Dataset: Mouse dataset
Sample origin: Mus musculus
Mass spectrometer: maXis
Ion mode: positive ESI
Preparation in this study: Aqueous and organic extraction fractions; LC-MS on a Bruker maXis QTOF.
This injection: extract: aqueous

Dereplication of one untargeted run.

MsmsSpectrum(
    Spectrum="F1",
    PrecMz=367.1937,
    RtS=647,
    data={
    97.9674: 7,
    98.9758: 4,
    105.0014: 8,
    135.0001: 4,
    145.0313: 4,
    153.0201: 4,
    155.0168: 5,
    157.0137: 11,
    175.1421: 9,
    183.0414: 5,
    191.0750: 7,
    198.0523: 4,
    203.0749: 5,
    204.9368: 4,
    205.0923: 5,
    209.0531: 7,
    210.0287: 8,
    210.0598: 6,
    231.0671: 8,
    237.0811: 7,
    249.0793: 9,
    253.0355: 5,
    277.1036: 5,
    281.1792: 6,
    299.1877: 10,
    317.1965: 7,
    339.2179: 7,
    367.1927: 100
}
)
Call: Unknown.

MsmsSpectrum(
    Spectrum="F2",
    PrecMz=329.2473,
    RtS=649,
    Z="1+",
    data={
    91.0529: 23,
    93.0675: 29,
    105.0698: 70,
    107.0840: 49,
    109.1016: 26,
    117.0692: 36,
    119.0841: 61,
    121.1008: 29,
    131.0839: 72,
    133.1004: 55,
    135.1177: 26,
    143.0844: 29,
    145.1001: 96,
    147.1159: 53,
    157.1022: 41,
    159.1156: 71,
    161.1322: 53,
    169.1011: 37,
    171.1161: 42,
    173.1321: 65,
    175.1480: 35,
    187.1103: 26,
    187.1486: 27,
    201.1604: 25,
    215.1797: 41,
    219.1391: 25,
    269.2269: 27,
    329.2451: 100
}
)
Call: [M+H]+ of C22H32O2. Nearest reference: FA 22:6; the fit is partial. (fatty acid).
Peak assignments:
- 91.0529 C7H7+
- 105.0698 C8H9+
- 107.0840 C8H11+
- 109.1016 C8H13+
- 117.0692 C9H9+
- 119.0841 C9H11+
- 121.1008 C9H13+
- 131.0839 C10H11+ loss of C12H22O2
- 133.1004 C10H13+ loss of C12H20O2
- 143.0844 C11H11+ loss of C11H22O2
- 145.1001 C11H13+ loss of C11H20O2
- 147.1159 C11H15+ loss of C11H18O2
- 159.1156 C12H15+ loss of C10H18O2
- 161.1322 C12H17+ loss of C10H16O2
- 169.1011 C13H13+ loss of C9H20O2
- 171.1161 C13H15+ loss of C9H18O2
- 173.1321 C13H17+ loss of C9H16O2
- 175.1480 C13H19+ loss of C9H14O2
- 187.1486 C14H19+ loss of C8H14O2
- 215.1797 C16H23+ loss of C6H10O2
- 269.2269 C20H29+ loss of C2H4O2
- 329.2451 C22H33O2+ precursor

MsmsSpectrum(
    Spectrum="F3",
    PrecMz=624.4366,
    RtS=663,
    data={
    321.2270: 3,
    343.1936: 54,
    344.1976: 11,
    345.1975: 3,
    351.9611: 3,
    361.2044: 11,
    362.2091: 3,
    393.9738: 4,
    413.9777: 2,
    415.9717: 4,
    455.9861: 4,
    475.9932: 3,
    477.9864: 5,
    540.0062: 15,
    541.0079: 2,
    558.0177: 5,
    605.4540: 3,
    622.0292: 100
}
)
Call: No annotation.

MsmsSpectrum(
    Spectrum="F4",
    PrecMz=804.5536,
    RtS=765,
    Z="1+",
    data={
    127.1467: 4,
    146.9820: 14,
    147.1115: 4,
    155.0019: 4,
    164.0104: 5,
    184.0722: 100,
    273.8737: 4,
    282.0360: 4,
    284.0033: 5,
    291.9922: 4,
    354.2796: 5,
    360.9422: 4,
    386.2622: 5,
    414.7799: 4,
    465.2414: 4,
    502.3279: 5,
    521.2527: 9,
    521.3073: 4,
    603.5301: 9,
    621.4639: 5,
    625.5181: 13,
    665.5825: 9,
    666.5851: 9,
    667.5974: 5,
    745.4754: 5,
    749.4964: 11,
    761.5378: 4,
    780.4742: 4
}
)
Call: Lipid PC 38:7 (C46H78NO8P, [M+H]+); chains and positions are not fixed. (p = 0.90).
Peak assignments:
- 164.0104 C4H7NO4P+
- 184.0722 C5H15NO4P+
- 354.2796 C24H36NO+
- 386.2622 C17H41NO6P+
- 502.3279 C26H49NO6P+
- 603.5301 C39H71O4+
- 665.5825 C45H77O3+ loss of CH2NO5P
- 667.5974 C45H79O3+ loss of CNO5P
- 745.4754 C43H70O8P+ loss of C3H9N
- 749.4964 C42H72NO8P+•

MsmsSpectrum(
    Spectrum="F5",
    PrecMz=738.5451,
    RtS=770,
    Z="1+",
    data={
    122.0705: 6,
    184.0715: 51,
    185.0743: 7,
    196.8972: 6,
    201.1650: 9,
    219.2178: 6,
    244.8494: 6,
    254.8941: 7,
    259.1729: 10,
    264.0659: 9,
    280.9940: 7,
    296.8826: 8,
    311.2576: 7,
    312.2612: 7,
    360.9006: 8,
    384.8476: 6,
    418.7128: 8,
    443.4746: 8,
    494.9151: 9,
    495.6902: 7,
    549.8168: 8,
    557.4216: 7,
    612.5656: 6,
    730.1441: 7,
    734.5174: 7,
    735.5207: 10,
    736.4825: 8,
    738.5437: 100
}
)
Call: [M+H]+ of PC O-34:5, C42H76NO7P (rule-based lipid annotation). Sum composition; the individual chains are not resolved.
Peak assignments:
- 184.0715 C5H15NO4P+
- 311.2576 C19H35O3+
- 738.5437 C42H77NO7P+ precursor

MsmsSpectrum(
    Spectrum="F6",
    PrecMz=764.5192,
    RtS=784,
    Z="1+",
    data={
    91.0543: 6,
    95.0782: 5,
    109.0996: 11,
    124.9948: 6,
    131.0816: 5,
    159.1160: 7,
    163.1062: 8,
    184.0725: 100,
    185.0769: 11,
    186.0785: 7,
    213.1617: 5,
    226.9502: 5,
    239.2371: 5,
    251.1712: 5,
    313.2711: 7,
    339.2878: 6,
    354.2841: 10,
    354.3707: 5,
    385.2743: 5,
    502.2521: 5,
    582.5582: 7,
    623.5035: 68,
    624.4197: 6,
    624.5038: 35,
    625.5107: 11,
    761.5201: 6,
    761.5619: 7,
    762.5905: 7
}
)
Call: Ion formula C43H75NO8P+; adduct and structure open. Class: Glycerophospholipids. (p = 0.97).
Peak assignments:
- 91.0543 C7H7+
- 109.0996 C8H13+
- 159.1160 C12H15+
- 184.0725 C5H15NO4P+
- 213.1617 C16H21+
- 239.2371 C16H31O+
- 313.2711 C19H37O3+
- 339.2878 C21H39O3+
- 354.3707 C23H48NO+
- 502.2521 C24H41NO8P+
- 582.5582 C40H72NO+ loss of C3H3O7P
- 623.5035 C41H67O4+ loss of C2H8NO4P

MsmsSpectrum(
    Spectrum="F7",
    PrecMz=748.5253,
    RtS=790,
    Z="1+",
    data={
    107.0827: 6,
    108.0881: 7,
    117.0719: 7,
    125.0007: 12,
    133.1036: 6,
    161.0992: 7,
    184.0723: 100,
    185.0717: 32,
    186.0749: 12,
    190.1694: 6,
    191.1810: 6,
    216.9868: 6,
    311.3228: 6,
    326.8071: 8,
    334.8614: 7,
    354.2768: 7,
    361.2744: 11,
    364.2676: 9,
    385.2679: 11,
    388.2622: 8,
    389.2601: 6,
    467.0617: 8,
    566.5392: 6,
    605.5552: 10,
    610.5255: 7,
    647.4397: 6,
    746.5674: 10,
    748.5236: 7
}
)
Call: Ion formula probably C43H75NO7P+. Class: Glycerophospholipids. (p = 0.76).
Peak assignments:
- 184.0723 C5H15NO4P+
- 216.9868 C7H6O6P+
- 385.2679 C18H42O6P+
- 388.2622 C27H34NO+
- 647.4397 C38H64O6P+ loss of C5H11NO
- 748.5236 C43H75NO7P+ precursor

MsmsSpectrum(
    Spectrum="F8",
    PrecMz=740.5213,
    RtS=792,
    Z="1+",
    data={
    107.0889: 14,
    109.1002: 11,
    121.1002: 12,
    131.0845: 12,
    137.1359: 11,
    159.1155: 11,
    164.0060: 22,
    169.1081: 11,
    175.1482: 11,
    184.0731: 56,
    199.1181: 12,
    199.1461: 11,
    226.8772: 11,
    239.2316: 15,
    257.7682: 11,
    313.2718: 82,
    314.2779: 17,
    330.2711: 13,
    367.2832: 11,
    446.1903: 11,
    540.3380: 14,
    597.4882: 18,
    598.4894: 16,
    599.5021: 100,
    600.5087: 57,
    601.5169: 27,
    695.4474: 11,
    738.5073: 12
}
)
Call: Ion formula C41H75NO8P+; adduct and structure open. Class: Glycerophospholipids. (p = 0.99).
Peak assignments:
- 109.1002 C8H13+
- 121.1002 C9H13+
- 131.0845 C10H11+
- 159.1155 C12H15+
- 175.1482 C13H19+
- 184.0731 C5H15NO4P+
- 199.1461 C15H19+
- 313.2718 C19H37O3+
- 367.2832 C22H39O4+
- 446.1903 C20H33NO8P+
- 540.3380 C29H51NO6P+
- 597.4882 C39H65O4+ loss of C2H10NO4P
- 598.4894 C35H69NO4P+ loss of C6H6O4
- 599.5021 C39H67O4+ loss of C2H8NO4P
- 600.5087 C35H71NO4P+ loss of C6H4O4
- 601.5169 C39H69O4+ loss of C2H6NO4P

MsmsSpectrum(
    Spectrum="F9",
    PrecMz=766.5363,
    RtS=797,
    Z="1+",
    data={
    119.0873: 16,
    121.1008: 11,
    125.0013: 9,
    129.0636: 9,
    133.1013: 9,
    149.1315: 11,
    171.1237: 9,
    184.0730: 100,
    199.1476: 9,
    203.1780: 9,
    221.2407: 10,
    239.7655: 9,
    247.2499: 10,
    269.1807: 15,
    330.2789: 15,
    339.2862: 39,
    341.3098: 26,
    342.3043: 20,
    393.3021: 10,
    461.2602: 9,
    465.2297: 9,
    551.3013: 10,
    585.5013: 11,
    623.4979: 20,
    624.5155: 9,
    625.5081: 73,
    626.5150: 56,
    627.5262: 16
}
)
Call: Ion formula C43H77NO8P+; adduct and structure open. Class: Glycerophospholipids. (p = 0.98).
Peak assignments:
- 121.1008 C9H13+
- 133.1013 C10H13+
- 149.1315 C11H17+
- 184.0730 C5H15NO4P+
- 199.1476 C15H19+
- 203.1780 C15H23+
- 330.2789 C22H36NO+
- 339.2862 C21H39O3+
- 393.3021 C27H39NO+•
- 461.2602 C23H42O7P+

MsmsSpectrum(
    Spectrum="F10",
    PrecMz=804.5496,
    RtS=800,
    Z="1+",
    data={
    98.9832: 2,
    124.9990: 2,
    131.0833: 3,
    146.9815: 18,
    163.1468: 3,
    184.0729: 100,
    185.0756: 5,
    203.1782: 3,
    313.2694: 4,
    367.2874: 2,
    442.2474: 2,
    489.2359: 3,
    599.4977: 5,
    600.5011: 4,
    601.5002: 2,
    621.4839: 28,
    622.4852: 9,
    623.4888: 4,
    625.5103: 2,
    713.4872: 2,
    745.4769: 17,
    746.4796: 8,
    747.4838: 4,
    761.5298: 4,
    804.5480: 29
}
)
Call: Ion formula C44H80NNaO8P+; adduct and structure open. Class: Glycerophospholipids. (p = 0.98).
Peak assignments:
- 146.9815 C2H5NaO4P+
- 745.4769 C41H71NaO8P+ loss of C3H9N
- 804.5480 C44H80NNaO8P+ precursor

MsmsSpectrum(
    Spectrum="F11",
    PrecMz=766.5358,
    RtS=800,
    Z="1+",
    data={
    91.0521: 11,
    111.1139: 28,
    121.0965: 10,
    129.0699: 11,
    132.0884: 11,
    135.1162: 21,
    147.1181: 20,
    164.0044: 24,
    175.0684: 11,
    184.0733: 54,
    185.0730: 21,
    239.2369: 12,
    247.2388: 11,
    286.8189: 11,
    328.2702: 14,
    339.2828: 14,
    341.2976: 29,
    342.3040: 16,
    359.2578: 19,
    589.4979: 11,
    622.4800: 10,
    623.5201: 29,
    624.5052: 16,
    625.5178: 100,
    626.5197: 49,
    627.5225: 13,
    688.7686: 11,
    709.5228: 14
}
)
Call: Ion formula C43H77NO8P+; adduct and structure open. Class: Glycerophospholipids. (p = 0.98).
Peak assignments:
- 129.0699 C10H9+
- 135.1162 C10H15+
- 239.2369 C16H31O+
- 247.2388 C18H31+
- 359.2578 C23H35O3+
- 625.5178 C41H69O4+ loss of C2H8NO4P

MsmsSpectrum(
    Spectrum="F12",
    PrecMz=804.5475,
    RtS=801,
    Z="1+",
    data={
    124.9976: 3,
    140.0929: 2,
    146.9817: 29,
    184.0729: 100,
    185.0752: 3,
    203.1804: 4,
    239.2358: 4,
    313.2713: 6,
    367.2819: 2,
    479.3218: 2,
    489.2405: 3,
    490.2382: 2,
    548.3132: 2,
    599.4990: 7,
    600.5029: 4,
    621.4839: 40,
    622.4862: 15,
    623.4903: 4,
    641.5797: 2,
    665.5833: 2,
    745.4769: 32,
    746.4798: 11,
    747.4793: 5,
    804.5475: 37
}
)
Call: Ion formula C44H80NNaO8P+; adduct and structure open. Class: Glycerophospholipids. (p = 0.98).
Peak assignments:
- 146.9817 C2H5NaO4P+
- 313.2713 C19H37O3+
- 745.4769 C41H71NaO8P+ loss of C3H9N
- 804.5475 C44H80NNaO8P+ precursor

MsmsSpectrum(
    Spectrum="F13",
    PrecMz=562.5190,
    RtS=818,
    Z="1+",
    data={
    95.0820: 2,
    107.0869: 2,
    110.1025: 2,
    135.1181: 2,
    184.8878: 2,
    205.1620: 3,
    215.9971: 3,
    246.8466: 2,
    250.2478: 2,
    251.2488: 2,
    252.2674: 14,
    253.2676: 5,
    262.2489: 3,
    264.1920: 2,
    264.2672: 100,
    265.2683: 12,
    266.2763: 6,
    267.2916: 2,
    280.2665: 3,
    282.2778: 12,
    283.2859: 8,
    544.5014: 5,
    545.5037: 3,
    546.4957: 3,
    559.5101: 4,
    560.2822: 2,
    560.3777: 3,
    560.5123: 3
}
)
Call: [M+H]+ of Cer 18:1;O2/18:2, C36H67NO3 (rule-based lipid annotation).
Peak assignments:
- 252.2674 C17H34N+
- 264.2672 C18H34N+
- 282.2778 C18H36NO+

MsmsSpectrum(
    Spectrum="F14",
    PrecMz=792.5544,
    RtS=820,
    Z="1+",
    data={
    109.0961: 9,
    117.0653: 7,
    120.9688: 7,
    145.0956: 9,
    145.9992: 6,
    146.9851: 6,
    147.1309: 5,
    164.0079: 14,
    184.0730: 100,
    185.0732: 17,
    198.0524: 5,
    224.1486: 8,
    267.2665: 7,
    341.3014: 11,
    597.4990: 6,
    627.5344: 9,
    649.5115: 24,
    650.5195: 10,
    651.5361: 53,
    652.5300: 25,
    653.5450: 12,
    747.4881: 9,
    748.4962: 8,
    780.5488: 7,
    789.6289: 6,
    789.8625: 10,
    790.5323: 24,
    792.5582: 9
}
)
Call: Ion formula C45H79NO8P+; adduct and structure open. Class: Glycerophospholipids. (p = 0.98).
Peak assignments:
- 120.9688 C2H2O4P+
- 145.9992 C4H5NO3P+
- 184.0730 C5H15NO4P+
- 224.1486 C9H22NO5+
- 267.2665 C18H35O+
- 341.3014 C21H41O3+
- 651.5361 C43H71O4+ loss of C2H8NO4P
- 652.5300 C42H70NO4+ loss of C3H9O4P
- 653.5450 C43H73O4+ loss of C2H6NO4P
- 747.4881 C43H72O8P+ loss of C2H7N
- 792.5582 C45H79NO8P+ precursor

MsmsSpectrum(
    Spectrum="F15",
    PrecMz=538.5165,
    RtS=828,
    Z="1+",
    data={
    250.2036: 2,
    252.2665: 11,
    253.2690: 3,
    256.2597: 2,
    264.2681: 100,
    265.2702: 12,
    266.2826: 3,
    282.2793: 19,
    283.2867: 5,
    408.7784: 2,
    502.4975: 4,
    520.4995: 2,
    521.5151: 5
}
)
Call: Fragments are those of a ceramide. Mass fits Cer 18:1;O2/16:0, C34H67NO3, as [M+H]+.
Peak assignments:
- 252.2665 C17H34N+
- 264.2681 C18H34N+
- 282.2793 C18H36NO+

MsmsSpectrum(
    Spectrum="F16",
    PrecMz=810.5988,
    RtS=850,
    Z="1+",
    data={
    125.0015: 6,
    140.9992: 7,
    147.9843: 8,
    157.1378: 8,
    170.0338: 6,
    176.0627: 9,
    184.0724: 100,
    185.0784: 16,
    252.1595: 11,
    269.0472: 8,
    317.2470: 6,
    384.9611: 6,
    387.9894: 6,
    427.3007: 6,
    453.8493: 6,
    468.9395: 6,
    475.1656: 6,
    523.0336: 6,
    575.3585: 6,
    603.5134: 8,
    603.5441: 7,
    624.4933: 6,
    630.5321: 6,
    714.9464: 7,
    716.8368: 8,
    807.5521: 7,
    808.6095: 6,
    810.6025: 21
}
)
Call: Lipid: PC 38:4 (C46H84NO8P, [M+H]+).
Peak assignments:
- 184.0724 C5H15NO4P+
- 252.1595 C14H22NO3+
- 317.2470 C21H33O2+
- 624.4933 C33H71NO7P+ loss of C13H14O
- 810.6025 C46H85NO8P+ precursor

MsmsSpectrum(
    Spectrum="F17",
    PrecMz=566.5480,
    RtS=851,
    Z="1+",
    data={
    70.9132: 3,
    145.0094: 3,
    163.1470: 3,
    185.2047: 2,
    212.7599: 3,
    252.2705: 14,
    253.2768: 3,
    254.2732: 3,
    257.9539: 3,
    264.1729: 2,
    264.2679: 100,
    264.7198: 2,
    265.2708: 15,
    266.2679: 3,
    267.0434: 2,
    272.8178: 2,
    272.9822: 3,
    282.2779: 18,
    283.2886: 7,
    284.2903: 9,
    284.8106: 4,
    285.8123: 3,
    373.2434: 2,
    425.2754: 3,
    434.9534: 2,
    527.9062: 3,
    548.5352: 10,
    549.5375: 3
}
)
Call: Fragments are those of a ceramide. Mass fits Cer 18:1;O2/18:0, C36H71NO3, as [M+H]+.
Peak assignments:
- 264.2679 C18H34N+
- 282.2779 C18H36NO+
- 548.5352 C36H70NO2+ loss of H2O
